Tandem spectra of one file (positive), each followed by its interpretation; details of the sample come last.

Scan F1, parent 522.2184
73.029 2; 85.029 5 [C4H5O2+]
113.023 4; 145.049 2
159.029 16 [C6H7O5+]; 185.045 28 [C8H9O5+]
203.055 100 [C8H11O6+]; 221.066 6 [C8H13O7+]
Assignment: C22H36NO13+ fits the precursor and fragments; [M+NH4]+ of C22H32O13. Structure not assigned. It comes off at 4.2 min.

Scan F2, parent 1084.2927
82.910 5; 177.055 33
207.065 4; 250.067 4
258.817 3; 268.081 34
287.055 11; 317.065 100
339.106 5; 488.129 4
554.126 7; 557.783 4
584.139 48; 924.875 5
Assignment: Unassigned. It comes off at 4.3 min.

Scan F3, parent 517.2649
85.029 6 [C4H5O2+]; 99.081 6 [C6H11O+]
103.039 7 [C4H7O3+]; 103.075 4 [C5H11O2+]
109.029 4; 109.102 26 [C8H13+]
127.039 13 [C6H7O3+]; 128.854 4
137.096 15 [C9H13O+]; 145.050 11
193.159 100 [C13H21O+]; 211.169 21 [C13H23O2+]
Assignment: Composition C25H41O11+; not identified further. It comes off at 4.2 min.

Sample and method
Species: Anthyllis vulneraria
MS platform: Orbitrap Fusion
Setting: botanical garden, adult live plants
Title: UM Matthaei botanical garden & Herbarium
